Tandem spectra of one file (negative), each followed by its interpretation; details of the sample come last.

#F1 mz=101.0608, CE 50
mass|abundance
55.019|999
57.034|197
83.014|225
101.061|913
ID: C5H9O2-; most likely C5H10O2 as [M-H]-. No structure assigned. Estimated probability 0.98. tR 1.9 min.
Candidates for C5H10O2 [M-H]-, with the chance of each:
15% 2-methylbutanoate, CCC(C)C(=O)O
15% Pivalic acid, CC(C)(C)C(=O)O
8% Ethyl propionate, CCOC(=O)CC
62% other
Peak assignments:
m/z 101.061 precursor
m/z 57.034 C3H5O- loss of C2H4O
m/z 55.019 C3H3O- loss of C2H6O

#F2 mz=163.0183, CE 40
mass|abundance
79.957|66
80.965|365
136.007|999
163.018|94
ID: C4H7N2O3S-; most likely C4H8N2O3S as [M-H]-. No structure assigned. Estimated probability 0.92. tR 1.8 min.
Peak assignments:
m/z 163.018 precursor
m/z 136.007 C3H6NO3S- loss of HCN
m/z 80.965 HO3S- loss of C4H6N2

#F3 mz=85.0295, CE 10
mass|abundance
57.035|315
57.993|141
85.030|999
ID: C4H5O2-; most likely C4H6O2 as [M-H]-. No structure assigned. Estimated probability 0.92. tR 1.9 min.
Candidates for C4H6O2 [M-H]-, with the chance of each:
19% Methacrylic acid, C=C(C)C(=O)O
15% Crotonic acid, CC=CC(=O)O
10% Cyclopropane carboxylic acid, O=C(O)C1CC1
3% CC(=O)C(C)=O
53% other
Peak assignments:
m/z 85.030 precursor
m/z 57.035 C3H5O- loss of CO

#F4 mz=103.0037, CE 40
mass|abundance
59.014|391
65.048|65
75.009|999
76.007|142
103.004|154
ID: C3H3O4-; most likely C3H4O4 as [M-H]-. No structure assigned. Estimated probability 0.97. tR 1.9 min.
Candidates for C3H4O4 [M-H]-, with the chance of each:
8% Hydroxypyruvate, O=C(O)C(=O)CO
4% 2-hydroperoxyprop-2-enoic acid, C=C(OO)C(=O)O
4% 2-methoxy-2-oxoacetic acid, COC(=O)C(=O)O
4% 2-oxopropaneperoxoic acid, CC(=O)C(=O)OO
80% other
Peak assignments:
m/z 103.004 precursor
m/z 75.009 C2H3O3- loss of CO
m/z 59.014 C2H3O2- loss of CO2

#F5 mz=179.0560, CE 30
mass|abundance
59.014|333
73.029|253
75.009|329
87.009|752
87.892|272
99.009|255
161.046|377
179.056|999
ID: C6H11O6-; most likely C6H12O6 as [M-H]-. No structure assigned. Estimated probability 0.92. tR 1.9 min.
Candidates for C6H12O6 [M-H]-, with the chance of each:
33% 2,3,4,5-tetrahydroxyhexanoic acid, CC(O)C(O)C(O)C(O)C(=O)O
20% myo-Inositol, OC1C(O)C(O)C(O)C(O)C1O
47% other
Peak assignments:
m/z 179.056 precursor
m/z 161.046 C6H9O5- loss of H2O
m/z 99.009 C4H3O3- loss of C2H8O3
m/z 87.009 C3H3O3- loss of C3H8O3
m/z 75.009 C2H3O3-
m/z 73.029 C3H5O2-
m/z 59.014 C2H3O2-

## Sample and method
Mass spectrometer: Thermo Orbitrap Exploris 120
Preparation in this study: Colon (25 mg) homogenised in cold 80% methanol, dried, reconstituted; HILIC ( Premier ZHILIC) on Orbitrap Exploris 120, negative ESI, m/z 70-1050, pooled QC runs.
Run type: pooled QC
This injection: material: Colon; chromatography: HILIC; Premier ZHILIC column (2.1 × 100 mm, 1.7 μm)
Project: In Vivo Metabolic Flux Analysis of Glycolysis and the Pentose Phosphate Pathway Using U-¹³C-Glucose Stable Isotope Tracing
